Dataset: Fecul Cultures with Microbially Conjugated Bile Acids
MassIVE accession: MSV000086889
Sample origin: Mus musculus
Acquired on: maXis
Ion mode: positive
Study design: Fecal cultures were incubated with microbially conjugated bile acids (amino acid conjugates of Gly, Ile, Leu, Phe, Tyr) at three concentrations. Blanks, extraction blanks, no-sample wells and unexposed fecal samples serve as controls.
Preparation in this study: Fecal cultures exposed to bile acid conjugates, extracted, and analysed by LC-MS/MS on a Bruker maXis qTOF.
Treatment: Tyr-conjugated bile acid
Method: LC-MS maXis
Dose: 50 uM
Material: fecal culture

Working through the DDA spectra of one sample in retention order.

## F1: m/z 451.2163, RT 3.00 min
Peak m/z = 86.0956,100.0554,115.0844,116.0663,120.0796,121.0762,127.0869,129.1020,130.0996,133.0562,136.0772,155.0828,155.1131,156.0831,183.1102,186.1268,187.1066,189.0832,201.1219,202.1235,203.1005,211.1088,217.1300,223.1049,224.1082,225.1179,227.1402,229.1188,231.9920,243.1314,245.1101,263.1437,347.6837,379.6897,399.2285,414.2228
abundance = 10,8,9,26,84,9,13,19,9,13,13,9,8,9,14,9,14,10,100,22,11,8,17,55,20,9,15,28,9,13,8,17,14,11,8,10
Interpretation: Main product ions: 223.1049 C11H15N2O3+, 201.1219 C9H17N2O3+, 120.0796 C8H10N+. C21H31N4O7+; most likely C21H30N4O7 as [M+H]+. No structure assigned. Class: Polypeptides. (p = 0.93)

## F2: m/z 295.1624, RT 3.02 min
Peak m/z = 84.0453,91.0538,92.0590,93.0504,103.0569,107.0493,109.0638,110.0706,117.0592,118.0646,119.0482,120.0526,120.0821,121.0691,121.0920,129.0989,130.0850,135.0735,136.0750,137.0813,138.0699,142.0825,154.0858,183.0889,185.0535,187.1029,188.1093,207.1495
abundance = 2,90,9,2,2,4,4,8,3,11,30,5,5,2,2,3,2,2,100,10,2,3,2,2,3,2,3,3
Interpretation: Main product ions: 136.0750 C8H10NO+, 119.0482 C8H7O+, 91.0538 C7H7+. H-Tyr-Leu-OH, CC(C)CC(NC(=O)C(N)Cc1ccc(O)cc1)C(=O)O or a close isomer (C15H22N2O4, [M+H]+). Class: Carboxylic acids and derivatives. (p = 0.90).
Ranked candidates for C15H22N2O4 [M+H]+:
- H-Tyr-Leu-OH, CC(C)CC(NC(=O)C(N)Cc1ccc(O)cc1)C(=O)O, p=38%
- H-Tyr-Ile-OH, CCC(C)C(NC(=O)C(N)Cc1ccc(O)cc1)C(=O)O, p=9%
- something else, p=53%

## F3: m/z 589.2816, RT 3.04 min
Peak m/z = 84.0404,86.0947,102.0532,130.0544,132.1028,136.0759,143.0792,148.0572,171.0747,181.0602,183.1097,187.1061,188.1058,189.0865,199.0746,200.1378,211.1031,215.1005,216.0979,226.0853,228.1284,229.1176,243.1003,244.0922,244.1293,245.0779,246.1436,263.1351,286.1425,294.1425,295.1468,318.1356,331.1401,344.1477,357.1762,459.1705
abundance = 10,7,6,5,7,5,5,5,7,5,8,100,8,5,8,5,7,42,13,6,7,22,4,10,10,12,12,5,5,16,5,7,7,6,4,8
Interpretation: Fragment formulas: 294.1425 C14H20N3O4+, 187.1061 C8H15N2O3+. C24H41N6O11+; most likely C24H40N6O11 as [M+H]+. No structure assigned. (p = 0.92).
Ranked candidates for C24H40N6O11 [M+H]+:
- CC(C)CC(NC(=O)C(CC(N)=O)NC(=O)C(CCC(=O)O)NC(=O)C(NC(=O)C(N)CC(=O)O)C(C)C)C(=O)O (in silico), p=7%
- CCC(C)C(NC(=O)C(CC(N)=O)NC(=O)C(CCC(=O)O)NC(=O)C(NC(=O)C(N)CC(=O)O)C(C)C)C(=O)O (in silico), p=4%
- something else, p=89%

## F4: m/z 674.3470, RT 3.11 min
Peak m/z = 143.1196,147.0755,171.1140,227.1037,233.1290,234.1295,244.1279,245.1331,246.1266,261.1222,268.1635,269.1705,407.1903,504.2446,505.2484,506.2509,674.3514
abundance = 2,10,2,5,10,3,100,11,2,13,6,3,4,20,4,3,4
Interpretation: Peaks explained: 268.1635 C13H22N3O3+, 261.1222 C14H17N2O3+, 147.0755 C5H11N2O3+. C32H48N7O9+; most likely C32H47N7O9 as [M+H]+. No structure assigned. (p = 0.96).
Ranked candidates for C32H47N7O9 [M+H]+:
- CC(N)C(=O)NC(C(=O)N1CCCC1C(=O)NC(Cc1ccc(O)cc1)C(=O)N1CCCC1C(=O)NC(CCC(N)=O)C(=O)O)C(C)C, p=51%
- something else, p=49%

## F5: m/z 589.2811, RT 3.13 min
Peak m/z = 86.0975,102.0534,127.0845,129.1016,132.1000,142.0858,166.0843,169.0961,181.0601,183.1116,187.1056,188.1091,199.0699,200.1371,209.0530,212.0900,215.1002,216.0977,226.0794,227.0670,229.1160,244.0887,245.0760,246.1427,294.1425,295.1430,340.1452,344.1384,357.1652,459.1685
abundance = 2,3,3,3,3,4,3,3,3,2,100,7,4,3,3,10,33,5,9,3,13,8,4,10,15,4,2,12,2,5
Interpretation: Main product ions: 344.1384 C9H22N5O9+, 294.1425 C14H20N3O4+, 246.1427 C10H20N3O4+, 226.0794 C9H12N3O4+, 187.1056 C8H15N2O3+, 142.0858 C7H12NO2+. C24H41N6O11+; most likely C24H40N6O11 as [M+H]+. No structure assigned. (p = 0.97).
Ranked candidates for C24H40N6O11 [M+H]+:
- CC(C)CC(NC(=O)C(CC(N)=O)NC(=O)C(CCC(=O)O)NC(=O)C(NC(=O)C(N)CC(=O)O)C(C)C)C(=O)O (in silico), p=7%
- CCC(C)C(NC(=O)C(CC(N)=O)NC(=O)C(CCC(=O)O)NC(=O)C(NC(=O)C(N)CC(=O)O)C(C)C)C(=O)O (in silico), p=4%
- something else, p=89%

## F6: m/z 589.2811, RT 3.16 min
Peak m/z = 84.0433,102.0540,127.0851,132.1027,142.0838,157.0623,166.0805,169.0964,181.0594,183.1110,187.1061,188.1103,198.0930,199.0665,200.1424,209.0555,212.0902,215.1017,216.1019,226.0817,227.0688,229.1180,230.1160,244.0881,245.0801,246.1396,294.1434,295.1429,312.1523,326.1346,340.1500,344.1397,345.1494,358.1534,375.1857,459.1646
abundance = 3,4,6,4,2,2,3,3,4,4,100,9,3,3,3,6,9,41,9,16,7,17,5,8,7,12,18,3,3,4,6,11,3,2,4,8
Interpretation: Fragment formulas: 294.1434 C14H20N3O4+, 187.1061 C8H15N2O3+. C24H41N6O11+; most likely C24H40N6O11 as [M+H]+. No structure assigned. (p = 0.96).
Ranked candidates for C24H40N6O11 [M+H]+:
- CC(C)CC(NC(=O)C(CC(N)=O)NC(=O)C(CCC(=O)O)NC(=O)C(NC(=O)C(N)CC(=O)O)C(C)C)C(=O)O (in silico), p=7%
- CCC(C)C(NC(=O)C(CC(N)=O)NC(=O)C(CCC(=O)O)NC(=O)C(NC(=O)C(N)CC(=O)O)C(C)C)C(=O)O (in silico), p=4%
- something else, p=89%

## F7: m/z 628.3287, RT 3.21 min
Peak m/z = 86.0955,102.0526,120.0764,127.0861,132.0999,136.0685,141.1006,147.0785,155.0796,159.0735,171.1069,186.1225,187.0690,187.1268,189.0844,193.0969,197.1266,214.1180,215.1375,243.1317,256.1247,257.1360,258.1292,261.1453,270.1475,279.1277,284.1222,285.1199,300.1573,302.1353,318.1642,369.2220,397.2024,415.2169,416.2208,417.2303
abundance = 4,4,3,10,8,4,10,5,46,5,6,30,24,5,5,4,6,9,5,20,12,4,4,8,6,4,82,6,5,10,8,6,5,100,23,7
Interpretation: Fragments: 186.1225 C8H16N3O2+, 155.0796 C7H11N2O2+. C27H46N7O10+; most likely C27H45N7O10 as [M+H]+. No structure assigned. (p = 0.97).
Ranked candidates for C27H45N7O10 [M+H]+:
- CCC(C)C(NC(=O)C(CCC(=O)O)NC(=O)CNC(=O)C1CCCN1C(=O)C(NC(=O)C(N)CC(N)=O)C(C)C)C(=O)O (in silico), p=8%
- CC(C)CC(NC(=O)C(CCC(=O)O)NC(=O)CNC(=O)C1CCCN1C(=O)C(NC(=O)C(N)CC(N)=O)C(C)C)C(=O)O (in silico), p=3%
- something else, p=89%

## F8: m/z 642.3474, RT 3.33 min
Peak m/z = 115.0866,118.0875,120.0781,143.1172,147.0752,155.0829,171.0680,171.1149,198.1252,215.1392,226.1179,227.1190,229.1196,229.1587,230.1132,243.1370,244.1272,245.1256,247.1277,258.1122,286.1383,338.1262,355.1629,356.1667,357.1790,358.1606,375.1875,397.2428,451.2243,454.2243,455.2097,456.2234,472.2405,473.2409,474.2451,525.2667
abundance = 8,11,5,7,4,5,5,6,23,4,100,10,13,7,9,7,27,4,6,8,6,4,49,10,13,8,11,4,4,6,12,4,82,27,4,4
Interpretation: Main product ions: 226.1179 C10H16N3O3+, 198.1252 C14H16N+, 115.0866 C5H11N2O+. C28H48N7O10+; most likely C28H47N7O10 as [M+H]+. No structure assigned. (p = 0.94)

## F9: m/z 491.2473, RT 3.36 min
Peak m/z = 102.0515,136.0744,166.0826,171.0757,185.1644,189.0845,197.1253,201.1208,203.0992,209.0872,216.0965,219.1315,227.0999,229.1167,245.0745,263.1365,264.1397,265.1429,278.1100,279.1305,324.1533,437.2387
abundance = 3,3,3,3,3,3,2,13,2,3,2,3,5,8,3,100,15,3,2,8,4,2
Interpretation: Fragments: 263.1365 C14H19N2O3+, 201.1208 C9H17N2O3+. C24H35N4O7+; most likely C24H34N4O7 as [M+H]+. No structure assigned. (p = 0.94).
Ranked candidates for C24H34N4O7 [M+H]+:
- CCC(C)C(NC(=O)C(N)CC(=O)O)C(=O)N1CCCC1C(=O)NC(Cc1ccccc1)C(=O)O, p=20%
- CC(C)C(NC(=O)C(N)CCC(=O)O)C(=O)N1CCCC1C(=O)NC(Cc1ccccc1)C(=O)O (in silico), p=8%
- something else, p=72%

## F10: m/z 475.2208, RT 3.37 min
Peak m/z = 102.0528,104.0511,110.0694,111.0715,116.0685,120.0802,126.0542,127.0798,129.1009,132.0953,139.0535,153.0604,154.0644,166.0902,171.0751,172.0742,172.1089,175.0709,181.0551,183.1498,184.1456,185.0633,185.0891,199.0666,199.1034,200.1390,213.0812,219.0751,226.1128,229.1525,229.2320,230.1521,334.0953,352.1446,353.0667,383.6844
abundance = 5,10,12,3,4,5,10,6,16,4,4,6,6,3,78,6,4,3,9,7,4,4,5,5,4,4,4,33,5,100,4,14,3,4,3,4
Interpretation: Fragment formulas: 230.1521 C15H20NO+, 229.1525 C11H21N2O3+, 219.0751 C11H11N2O3+, 171.0751 C7H11N2O3+, 129.1009 C6H13N2O+, 110.0694 C5H8N3+. C20H35N4O7S+; most likely C20H34N4O7S as [M+H]+. No structure assigned. (p = 0.93).
Ranked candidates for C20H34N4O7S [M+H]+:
- CCC(C)C(NC(=O)C1CCCN1C(=O)C(CCSC)NC(=O)C(N)CC(=O)O)C(=O)O (in silico), p=12%
- CSCCC(NC(=O)C(N)CC(=O)O)C(=O)N1CCCC1C(=O)NC(CC(C)C)C(=O)O (in silico), p=4%
- something else, p=84%

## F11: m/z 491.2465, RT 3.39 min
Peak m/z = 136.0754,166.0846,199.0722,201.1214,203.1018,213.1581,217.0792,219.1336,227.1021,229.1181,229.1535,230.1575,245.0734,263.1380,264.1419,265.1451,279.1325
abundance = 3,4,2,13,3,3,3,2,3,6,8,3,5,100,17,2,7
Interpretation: Fragments: 279.1325 C14H19N2O4+, 263.1380 C14H19N2O3+, 245.0734 C9H13N2O6+, 229.1535 C11H21N2O3+, 229.1181 C10H17N2O4+, 201.1214 C9H17N2O3+. C24H35N4O7+; most likely C24H34N4O7 as [M+H]+. No structure assigned. (p = 0.94).
Ranked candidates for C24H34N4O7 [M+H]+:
- CCC(C)C(NC(=O)C(N)CC(=O)O)C(=O)N1CCCC1C(=O)NC(Cc1ccccc1)C(=O)O, p=20%
- CC(C)C(NC(=O)C(N)CCC(=O)O)C(=O)N1CCCC1C(=O)NC(Cc1ccccc1)C(=O)O (in silico), p=8%
- something else, p=72%

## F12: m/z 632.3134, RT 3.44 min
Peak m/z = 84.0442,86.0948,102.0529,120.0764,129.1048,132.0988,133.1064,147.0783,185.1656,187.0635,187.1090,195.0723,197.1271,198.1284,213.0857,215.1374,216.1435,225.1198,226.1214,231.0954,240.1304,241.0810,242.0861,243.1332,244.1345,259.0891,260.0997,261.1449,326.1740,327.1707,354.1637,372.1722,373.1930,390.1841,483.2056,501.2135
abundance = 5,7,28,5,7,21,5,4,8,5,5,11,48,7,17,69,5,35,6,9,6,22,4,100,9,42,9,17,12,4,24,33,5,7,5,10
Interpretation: Fragments: 243.1332 C11H19N2O4+, 215.1374 C10H19N2O3+. C27H46N5O12+; most likely C27H45N5O12 as [M+H]+. No structure assigned. (p = 0.97)

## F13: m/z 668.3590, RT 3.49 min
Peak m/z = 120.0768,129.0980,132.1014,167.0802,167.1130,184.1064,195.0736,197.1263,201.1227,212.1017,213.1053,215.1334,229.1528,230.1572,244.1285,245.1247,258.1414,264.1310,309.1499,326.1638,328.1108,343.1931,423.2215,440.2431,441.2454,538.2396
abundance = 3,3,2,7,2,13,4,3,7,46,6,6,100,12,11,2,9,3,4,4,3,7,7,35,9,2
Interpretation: Main product ions: 229.1528 C11H21N2O3+, 212.1017 C9H14N3O3+. C30H50N7O10+; most likely C30H49N7O10 as [M+H]+. No structure assigned. (p = 0.97)

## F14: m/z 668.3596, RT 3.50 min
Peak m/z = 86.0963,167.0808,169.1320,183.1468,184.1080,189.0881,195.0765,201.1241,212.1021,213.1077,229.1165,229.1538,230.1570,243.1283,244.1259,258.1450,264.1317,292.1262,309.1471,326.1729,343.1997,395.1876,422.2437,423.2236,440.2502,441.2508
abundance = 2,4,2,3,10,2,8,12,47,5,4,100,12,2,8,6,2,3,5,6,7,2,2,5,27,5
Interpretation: Fragment formulas: 229.1538 C11H21N2O3+, 212.1021 C9H14N3O3+. C30H50N7O10+; most likely C30H49N7O10 as [M+H]+. No structure assigned. Class: Peptidomimetics. (p = 0.98)

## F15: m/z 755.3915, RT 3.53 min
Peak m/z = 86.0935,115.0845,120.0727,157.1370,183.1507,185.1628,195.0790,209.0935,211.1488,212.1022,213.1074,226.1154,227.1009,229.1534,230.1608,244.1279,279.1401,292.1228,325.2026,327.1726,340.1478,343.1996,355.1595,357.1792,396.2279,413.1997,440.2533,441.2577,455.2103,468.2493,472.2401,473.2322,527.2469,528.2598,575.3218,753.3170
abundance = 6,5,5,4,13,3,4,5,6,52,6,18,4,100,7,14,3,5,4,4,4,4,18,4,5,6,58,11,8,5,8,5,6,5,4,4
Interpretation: Main product ions: 229.1534 C11H21N2O3+, 212.1022 C9H14N3O3+, 209.0935 C15H13O+. C33H55N8O12+; most likely C33H54N8O12 as [M+H]+. No structure assigned. (p = 0.93)

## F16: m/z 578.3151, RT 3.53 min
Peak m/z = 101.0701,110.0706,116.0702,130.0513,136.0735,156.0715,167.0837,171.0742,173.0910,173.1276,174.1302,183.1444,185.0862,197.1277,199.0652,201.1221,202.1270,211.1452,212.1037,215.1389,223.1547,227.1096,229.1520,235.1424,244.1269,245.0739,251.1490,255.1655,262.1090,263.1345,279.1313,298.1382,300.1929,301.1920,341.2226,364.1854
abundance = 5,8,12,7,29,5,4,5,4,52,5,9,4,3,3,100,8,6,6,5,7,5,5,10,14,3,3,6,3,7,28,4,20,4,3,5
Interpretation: Fragment formulas: 279.1313 C14H19N2O4+, 201.1221 C9H17N2O3+, 173.1276 C8H17N2O2+. C28H44N5O8+; most likely C28H43N5O8 as [M+H]+. No structure assigned. (p = 0.94)

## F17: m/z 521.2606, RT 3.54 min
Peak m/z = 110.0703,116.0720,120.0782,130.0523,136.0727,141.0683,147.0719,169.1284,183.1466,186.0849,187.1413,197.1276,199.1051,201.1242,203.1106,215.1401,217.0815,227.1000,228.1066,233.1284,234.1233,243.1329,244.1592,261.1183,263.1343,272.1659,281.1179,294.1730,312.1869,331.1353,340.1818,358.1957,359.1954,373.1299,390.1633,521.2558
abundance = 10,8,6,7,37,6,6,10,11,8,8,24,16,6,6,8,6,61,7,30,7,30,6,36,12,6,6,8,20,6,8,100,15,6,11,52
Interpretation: Assigned ions: 261.1183 C9H17N4O5+, 243.1329 C11H19N2O4+, 227.1000 C10H15N2O4+. C25H37N4O8+; most likely C25H36N4O8 as [M+H]+. No structure assigned. (p = 0.94).
Ranked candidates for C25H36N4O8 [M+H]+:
- CCC(C)C(NC(=O)C(CCC(=O)O)NC(=O)C1CCCN1C(=O)C(N)Cc1ccc(O)cc1)C(=O)O (in silico), p=9%
- CC(C)CC(NC(=O)C(CCC(=O)O)NC(=O)C1CCCN1C(=O)C(N)Cc1ccc(O)cc1)C(=O)O (in silico), p=8%
- something else, p=83%

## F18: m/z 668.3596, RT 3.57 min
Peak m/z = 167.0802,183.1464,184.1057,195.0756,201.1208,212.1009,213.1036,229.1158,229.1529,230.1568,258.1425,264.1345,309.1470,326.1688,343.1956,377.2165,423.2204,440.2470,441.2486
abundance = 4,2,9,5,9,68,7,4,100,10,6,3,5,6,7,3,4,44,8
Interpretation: C30H50N7O10+; most likely C30H49N7O10 as [M+H]+. No structure assigned. (p = 1.00)
